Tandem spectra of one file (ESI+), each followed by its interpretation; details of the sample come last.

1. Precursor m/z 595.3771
81.0701   17 C6H9+
83.0494   25
105.0700   20 C8H9+
107.0857   32 C8H11+
109.1014   20 C8H13+
119.0856   57 C9H11+
121.1012   12 C9H13+
131.0856   19 C10H11+
133.0650   19 C9H9O+
133.1013   19 C10H13+
135.0805   14 C9H11O+
135.1167   14 C10H15+
137.0963   12 C9H13O+
143.0858   17 C11H11+
145.1013   43 C11H13+
147.1169   91 C11H15+
157.1014   34 C12H13+
159.1169   32 C12H15+
161.1326   13 C12H17+
165.0912   100
171.1169   13 C13H15+
173.1331   25 C13H17+
183.1176   13 C14H15+
187.1119   40 C13H15O+
197.1327   16 C15H17+
201.1279   13 C14H17O+
203.1070   24
209.1327   16 C16H17+
Identity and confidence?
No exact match. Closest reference: Astaxanthin, CC(C=CC=C(C)C=CC1C(C)C(=O)C(=O)CC1(C)C)=CC=CC=C(C)C=CC=C(C)C=CC1C(C)C(=O)C(=O)CC1(C)C ([M+H]+ 597.3938), shifted by -2.0157 (-H2). Ion C40H51O4+, neutral C40H50O4. Treat the relationship as a lead only. Retention time: 8.5 min.

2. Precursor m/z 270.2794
81.0697   2 C6H9+
83.0858   7 C6H11+
84.0811   11 C5H10N+
85.1013   4 C6H13+
95.0854   3 C7H11+
97.1013   4 C7H13+
123.0872   2
155.0754   2
168.1409   2
270.2796   100 precursor
What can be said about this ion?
C17H36NO+; most likely C17H35NO as [M+H]+. No structure assigned. Retention time: 8.6 min.

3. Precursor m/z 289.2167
85.0650   100 C5H9O+
90.9767   36
93.0701   15 C7H9+
95.0857   12 C7H11+
99.0804   24 C6H11O+
105.0701   10 C8H9+
119.0856   15 C9H11+
125.0961   18 C8H13O+
131.0856   14 C10H11+
133.1015   15 C10H13+
145.1017   14 C11H13+
147.1169   12 C11H15+
157.1014   31 C12H13+
159.1174   20 C12H15+
169.1015   10
171.1172   13 C13H15+
173.1328   47 C13H17+
183.1173   37
184.8891   12
197.1323   23
199.1478   13 C15H19+ loss of C4H10O2
201.1279   13 C14H17O+ loss of C5H12O
213.1645   9 C16H21+ loss of C3H8O2
220.9351   9
239.1795   23 C18H23+ loss of CH6O2
257.1908   18 C18H25O+ loss of CH4O
271.2063   11 C19H27O+ loss of H2O
289.2165   78 precursor
What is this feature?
The ion is C19H29O2+. Retention time: 8.6 min.

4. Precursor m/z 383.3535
79.0545   4 C6H7+
81.0701   68 C6H9+
83.0858   58 C6H11+
85.1014   12 C6H13+
95.0857   100 C7H11+
97.1013   70 C7H13+
107.0855   9 C8H11+
109.1014   75 C8H13+
111.1169   30 C8H15+
121.1012   8 C9H13+
123.1169   40 C9H15+
125.1327   9 C9H17+
135.1165   7 C10H15+
137.1327   18 C10H17+
139.1484   6 C10H19+
149.1324   4 C11H17+
151.1481   9 C11H19+
291.2692   4
319.3360   9 C23H43+ loss of CH2O2 + H2O
329.3208   16 C24H41+ loss of 3 H2O
337.3465   7 C23H45O+ loss of CH2O2
347.3313   31 C24H43O+ loss of 2 H2O
365.3414   10 C24H45O2+ loss of H2O
Identity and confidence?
C24H47O3+; most likely C24H46O3 as [M+H]+. No structure assigned. Retention time: 8.7 min.

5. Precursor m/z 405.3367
151.0755   100 C9H11O2+
177.0911   12 C11H13O2+
191.1068   12 C12H15O2+
373.3116   4 C25H41O2+ loss of CH4O
What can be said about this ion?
Best ion formula, uncertain: C26H45O3+. Retention time: 8.8 min.

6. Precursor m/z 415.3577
79.0547   2 C6H7+
81.0701   11 C6H9+
83.0856   3 C6H11+
93.0700   3 C7H9+
95.0855   10 C7H11+
105.0697   2 C8H9+
107.0856   5 C8H11+
109.1012   7 C8H13+
119.0857   4 C9H11+
121.1014   4 C9H13+
123.1170   2 C9H15+
131.0856   4 C10H11+
133.1012   3 C10H13+
135.1167   4 C10H15+
145.1010   4 C11H13+
147.1170   3 C11H15+
149.1323   3 C11H17+
157.1014   3 C12H13+
159.1160   4 C12H15+
163.1120   3 C11H15O+
171.1169   3 C13H15+
175.1120   7 C12H15O+
177.1272   2 C12H17O+
211.1480   3 C16H19+
253.1961   3
379.3353   6 C28H43+ loss of 2 H2O
397.3471   11 C28H45O+ loss of H2O
415.3571   100 precursor
Identity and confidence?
C28H47O2+; most likely C28H46O2 as [M+H]+. No structure assigned. Class: Steroids and steroid derivatives. Retention time: 8.9 min.
Possible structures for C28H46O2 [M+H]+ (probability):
0.12 7-Ketocampesterol, CC(C)C(C)CCC(C)C1CCC2C3C(=O)C=C4CC(O)CCC4(C)C3CCC12C
0.10 CC(C)C(C)CCC(C)C1CCC2C3C(C=O)=C4CC(O)CCC4(C)C3CCC12C
0.04 5a-Campestan-3,6-dion, CC(C)C(C)CCC(C)C1CCC2C3CC(=O)C4CC(=O)CCC4(C)C3CCC12C
0.04 CCC(CCCC1CCC2C3C(=O)C=C4CC(O)CCC4(C)C3CCC12C)C(C)C
0.03 CC(CCCC(C)(C)C)C1CCC2C3C(=O)C=C4CC(O)CCC4(C)C3CCC12C
0.67 not listed

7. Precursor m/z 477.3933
81.0700   16 C6H9+
83.0857   12 C6H11+
85.1015   16 C6H13+
95.0857   13 C7H11+
97.1012   12 C7H13+
99.0440   4 C5H7O2+
107.0856   7 C8H11+
109.0650   10 C7H9O+
109.1012   6 C8H13+
111.1169   8 C8H15+
121.1019   4 C9H13+
123.0805   7 C8H11O+
125.0599   9 C7H9O2+
127.0756   39 C7H11O2+
139.0754   100 C8H11O2+
151.0752   6 C9H11O2+
167.0705   8 C9H11O3+
177.0914   15 C11H13O2+
319.2988   10 C22H39O+
347.3313   21 C24H43O+
373.3081   6
399.3624   7 C28H47O+ loss of C2H6O3
417.3750   17
427.3568   5 C29H47O2+ loss of CH6O2
445.3682   31 C29H49O3+ loss of CH4O
477.3928   88 precursor
What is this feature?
The ion is C30H53O4+. Retention time: 8.9 min.

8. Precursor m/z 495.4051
81.0701   8 C6H9+
83.0858   11 C6H11+
85.1014   13 C6H13+
95.0856   10 C7H11+
97.1014   9 C7H13+
109.0649   8 C7H9O+
109.1014   6 C8H13+
111.1168   6 C8H15+
123.0804   9 C8H11O+
123.1169   5 C9H15+
125.0599   10 C7H9O2+
127.0754   49 C7H11O2+
139.0754   82 C8H11O2+
167.0708   6 C9H11O3+
177.0912   14 C11H13O2+
301.2901   6 C22H37+
319.3006   12 C22H39O+
347.3311   27 C24H43O+
373.3085   6
399.3627   5 C28H47O+ loss of C2H8O4
417.3730   19 C28H49O2+ loss of C2H6O3
445.3682   35 C29H49O3+ loss of CH6O2
477.3941   100 C30H53O4+ loss of H2O
Which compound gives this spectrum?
The ion is C30H55O5+. Retention time: 8.9 min.

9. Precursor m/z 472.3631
95.0860   5 C7H11+
107.0491   4 C7H7O+
125.0598   16 C7H9O2+
135.0443   6 C8H7O2+
153.0548   24 C8H9O3+
171.0653   100 C8H11O4+
What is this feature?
C26H50NO6+; most likely C26H46O6 as [M+NH4]+. No structure assigned. Retention time: 8.9 min.

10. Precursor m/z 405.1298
253.0983   14 C15H13N2O2+
281.0924   46 C16H13N2O3+
283.1080   6 C16H15N2O3+
297.0861   5
309.0873   100 C17H13N2O4+ loss of C2H8O4
311.1032   20 C17H15N2O4+ loss of C2H6O4
327.0981   27 C17H15N2O5+ loss of C2H6O3
337.0822   19 C18H13N2O5+ loss of CH8O3
355.0931   65 C18H15N2O6+ loss of CH6O2
373.1036   9 C18H17N2O7+ loss of CH4O
387.1192   5 C19H19N2O7+ loss of H2O
Identity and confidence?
Level 4: C19H20N2O8 | [M+H]+. Retention time: 9.0 min.

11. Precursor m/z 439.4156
81.0702   55 C6H9+
83.0493   18 C5H7O+
83.0857   40 C6H11+
93.0700   20 C7H9+
95.0857   84 C7H11+
97.0648   17 C6H9O+
97.1013   36 C7H13+
99.0805   12 C6H11O+
107.0855   19 C8H11+
109.1013   65 C8H13+
111.1169   17 C8H15+
121.1014   41 C9H13+
123.1168   28 C9H15+
127.1118   50 C8H15O+
133.1013   14 C10H13+
135.1170   31 C10H15+
137.1326   13 C10H17+
141.1275   45 C9H17O+
147.1170   12 C11H15+
149.1330   18 C11H17+
163.1480   12 C12H19+
169.1223   14 C10H17O2+
191.1799   16 C14H23+
289.2903   15
307.3002   27 C21H39O+
385.3828   43 C28H49+ loss of 3 H2O
403.3942   100 C28H51O+ loss of 2 H2O
421.4041   72 C28H53O2+ loss of H2O
Which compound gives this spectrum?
The ion is C28H55O3+. Retention time: 9.0 min.

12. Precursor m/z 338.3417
81.0701   20 C6H9+
83.0857   32 C6H11+
85.1013   10 C6H13+
86.0602   6 C4H8NO+
93.0700   9 C7H9+
95.0856   24 C7H11+
97.0649   9 C6H9O+
97.1013   35 C7H13+
100.0758   23 C5H10NO+
107.0855   11 C8H11+
109.1013   14 C8H13+
111.0806   11 C7H11O+
111.1169   18 C8H15+
114.0917   11 C6H12NO+
121.1011   14 C9H13+
123.1168   8 C9H15+
125.0962   6 C8H13O+
125.1326   5 C9H17+
128.1070   7 C7H14NO+
135.1168   16 C10H15+
142.1230   5 C8H16NO+
149.1330   13 C11H17+
156.1384   5 C9H18NO+
163.1486   7 C12H19+
177.1637   6 C13H21+
303.3047   18 C22H39+ loss of H2O + NH3
321.3154   19 C22H41O+ loss of NH3
338.3422   100 precursor
What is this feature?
The ion is C22H44NO+. Class: Fatty Acyls. May be an in-source fragment. Retention time: 9.0 min.

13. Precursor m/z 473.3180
249.0677   29 C13H14O3P+
305.1303   51 C17H22O3P+
361.1930   100 C21H30O3P+
417.2555   34 C25H38O3P+ loss of C4H8
473.3180   8 precursor
Annotation?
C29H46O3P+; most likely C29H45O3P as [M+H]+. No structure assigned. Class: Benzene and substituted derivatives. Retention time: 9.1 min.
Possible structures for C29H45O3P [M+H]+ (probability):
0.25 CC(C)(C)c1ccc(OP(C)(=O)Oc2ccc(C(C)(C)C)cc2C(C)(C)C)c(C(C)(C)C)c1
0.14 bis(2,4-ditert-butylphenyl) methyl phosphite, COP(Oc1ccc(C(C)(C)C)cc1C(C)(C)C)Oc1ccc(C(C)(C)C)cc1C(C)(C)C
0.11 Cc1cc(C(C)(C)C)c(OP(O)Oc2ccc(C(C)(C)C)cc2C(C)(C)C)c(C(C)(C)C)c1
0.50 not listed

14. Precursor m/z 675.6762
81.0701   16 C6H9+
83.0857   26 C6H11+
85.1014   6 C6H13+
93.0700   6 C7H9+
95.0856   19 C7H11+
97.0649   6 C6H9O+
97.1012   27 C7H13+
100.0757   8 C5H10NO+
107.0856   7 C8H11+
109.1012   14 C8H13+
111.0805   8 C7H11O+
111.1169   14 C8H15+
114.0914   10 C6H12NO+
121.1012   12 C9H13+
123.1169   8 C9H15+
125.0962   5 C8H13O+
125.1326   4 C9H17+
128.1070   6 C7H14NO+
135.1168   15 C10H15+
137.1326   4 C10H17+
139.1118   5 C9H15O+
142.1227   4 C8H16NO+
149.1326   12 C11H17+
163.1482   7 C12H19+
177.1640   4 C13H21+
303.3049   19 C22H39+
321.3155   30 C22H41O+
338.3420   100 C22H44NO+
What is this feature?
The ion is C44H87N2O2+. Class: Fatty Acyls. Retention time: 9.1 min.

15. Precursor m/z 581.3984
81.0701   9 C6H9+
93.0702   13 C7H9+
95.0857   12 C7H11+
105.0703   14 C8H9+
107.0857   14 C8H11+
109.1013   58 C8H13+
119.0857   35 C9H11+
121.1015   8 C9H13+
131.0857   9 C10H11+
133.0650   100 C9H9O+
133.1012   29 C10H13+
135.0805   11 C9H11O+
137.0964   10 C9H13O+
143.0859   12 C11H11+
145.1015   26 C11H13+
147.0805   15 C10H11O+
147.1168   35 C11H15+
157.1014   24 C12H13+
159.1173   11 C12H15+
171.1172   16 C13H15+
173.1327   28 C13H17+
185.1318   12 C14H17+
195.1172   9 C15H15+
197.1320   15 C15H17+
199.1479   10 C15H19+
203.1433   52 C14H19O+
209.1334   12 C16H17+
581.3987   10 precursor
Best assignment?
The ion is C40H53O3+. Class: Prenol lipids. Retention time: 9.1 min.

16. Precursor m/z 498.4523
81.0701   14 C6H9+
83.0858   6 C6H11+
93.0700   6 C7H9+
95.0856   15 C7H11+
97.1013   5 C7H13+
99.0805   8 C6H11O+
107.0856   6 C8H11+
109.1013   11 C8H13+
121.1012   9 C9H13+
123.1169   4 C9H15+
127.1118   5 C8H15O+
135.1169   9 C10H15+
141.1275   7 C9H17O+
149.1326   6 C11H17+
337.3105   10 C22H41O2+
347.3307   5
427.3936   7 C30H51O+ loss of H9NO3
445.4043   52 C30H53O2+ loss of 2 H2O + NH3
463.4149   100 C30H55O3+ loss of H2O + NH3
Best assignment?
C30H60NO4+; most likely C30H56O4 as [M+NH4]+. No structure assigned. Class: Fatty Acyls. Retention time: 9.2 min.
Possible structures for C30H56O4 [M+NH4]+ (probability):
0.07 CCCCCC(=O)CCCC(=O)CCCCCCCCCCCCCCCCCCCC(=O)O (in silico)
0.03 CCCCCCCCCCCCCCCCC(C)C1OC1CC1CC1CC(O)C(CC)C(=O)O
0.90 not listed

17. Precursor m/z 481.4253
79.0545   6 C6H7+
81.0701   24 C6H9+
83.0856   9 C6H11+
85.1012   4 C6H13+
93.0700   12 C7H9+
95.0856   27 C7H11+
97.1013   10 C7H13+
99.0805   12 C6H11O+
107.0857   10 C8H11+
109.1013   18 C8H13+
121.1013   15 C9H13+
123.1171   8 C9H15+
127.1119   6 C8H15O+
135.1169   14 C10H15+
141.1275   10 C9H17O+
149.1326   11 C11H17+
151.1119   4 C10H15O+
163.1482   7 C12H19+
169.1223   7 C10H17O2+
194.1176   5
222.1126   9
240.1229   6
337.3107   14 C22H41O2+
347.3319   6 C24H43O+
361.3466   4 C25H45O+
427.3937   9 C30H51O+ loss of 3 H2O
445.4048   68 C30H53O2+ loss of 2 H2O
463.4148   100 C30H55O3+ loss of H2O
Identity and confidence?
C30H57O4+; most likely C30H56O4 as [M+H]+. No structure assigned. Class: Fatty Acyls. Retention time: 9.2 min.

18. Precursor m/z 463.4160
79.0546   9 C6H7+
81.0701   36 C6H9+
83.0858   13 C6H11+
85.0650   6 C5H9O+
93.0700   14 C7H9+
95.0855   35 C7H11+
97.0648   7 C6H9O+
97.1013   13 C7H13+
99.0805   15 C6H11O+
105.0701   6 C8H9+
107.0857   21 C8H11+
109.1011   26 C8H13+
121.1013   23 C9H13+
123.1169   9 C9H15+
127.1119   6 C8H15O+
133.1012   5 C10H13+
135.1171   18 C10H15+
141.1274   7 C9H17O+
149.1325   8 C11H17+
151.1120   6 C10H15O+
163.1476   5 C12H19+
169.1222   5 C10H17O2+
329.3196   5 C24H41+
337.3094   10 C22H41O2+
347.3325   8 C24H43O+
427.3953   13 C30H51O+ loss of 2 H2O
445.4050   88 C30H53O2+ loss of H2O
463.4149   100 precursor
Best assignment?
Best ion formula, uncertain: C30H55O3+. Possibly an in-source product of scan 16. Retention time: 9.2 min.

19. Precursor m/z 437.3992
79.0546   15 C6H7+
81.0701   67 C6H9+
83.0495   10 C5H7O+
83.0857   29 C6H11+
85.0651   7 C5H9O+
91.0543   5 C7H7+
93.0699   23 C7H9+
95.0856   100 C7H11+
97.0650   7 C6H9O+
97.1013   31 C7H13+
105.0701   5 C8H9+
107.0855   18 C8H11+
109.1013   64 C8H13+
111.1169   8 C8H15+
121.1012   26 C9H13+
123.1169   34 C9H15+
133.1012   6 C10H13+
135.1168   31 C10H15+
137.1328   16 C10H17+
147.1169   5 C11H15+
149.1322   19 C11H17+
151.1489   6 C11H19+
161.1331   6 C12H17+
163.1483   10 C12H19+
383.3672   18 C28H47+ loss of 3 H2O
391.3588   7 C26H47O2+ loss of C2H6O
401.3770   25 C28H49O+ loss of 2 H2O
419.3873   45 C28H51O2+ loss of H2O
Identity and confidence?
The ion is C28H53O3+. Retention time: 9.3 min.

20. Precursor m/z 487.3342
263.0834   28 C14H16O3P+
319.1461   50 C18H24O3P+
375.2088   100 C22H32O3P+
431.2714   31 C26H40O3P+ loss of C4H8
487.3334   8 precursor
Identity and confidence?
C30H48O3P+; most likely C30H47O3P as [M+H]+. No structure assigned. Class: Benzene and substituted derivatives. Retention time: 9.4 min.
Possible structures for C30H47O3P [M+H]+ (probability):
0.08 CCP(=O)(Oc1ccc(C(C)(C)C)cc1C(C)(C)C)Oc1ccc(C(C)(C)C)cc1C(C)(C)C (in silico)
0.06 bis(2,4-ditert-butyl-6-methylphenyl) hydrogen phosphite, Cc1cc(C(C)(C)C)cc(C(C)(C)C)c1OP(O)Oc1c(C)cc(C(C)(C)C)cc1C(C)(C)C
0.04 bis(2,4-ditert-butylphenyl) ethyl phosphite, CCOP(Oc1ccc(C(C)(C)C)cc1C(C)(C)C)Oc1ccc(C(C)(C)C)cc1C(C)(C)C
0.04 bis(2,6-ditert-butyl-4-methylphenyl) hydrogen phosphite, Cc1cc(C(C)(C)C)c(OP(O)Oc2c(C(C)(C)C)cc(C)cc2C(C)(C)C)c(C(C)(C)C)c1
0.78 not listed

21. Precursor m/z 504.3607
263.0834   14 C14H16O3P+
319.1461   36 C18H24O3P+
375.2087   100 C22H32O3P+
431.2714   50 C26H40O3P+ loss of C4H11N
487.3338   38 C30H48O3P+ loss of NH3
Annotation?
The ion is C30H51NO3P+. This ion alone may not settle the call. Retention time: 9.4 min.

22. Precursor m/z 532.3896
263.0835   15 C14H16O3P+
319.1462   38 C18H24O3P+
375.2088   100 C22H32O3P+
431.2714   46 C26H40O3P+
487.3342   44 C30H48O3P+ loss of C2H7N
Identity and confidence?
The ion is C32H55NO3P+. Class: Benzene and substituted derivatives. Retention time: 9.4 min.

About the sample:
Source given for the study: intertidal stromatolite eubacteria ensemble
Instrument: Q Exactive
Preparation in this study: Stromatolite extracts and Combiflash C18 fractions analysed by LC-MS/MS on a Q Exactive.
Sample metadata: setting: intertidal pool
Project: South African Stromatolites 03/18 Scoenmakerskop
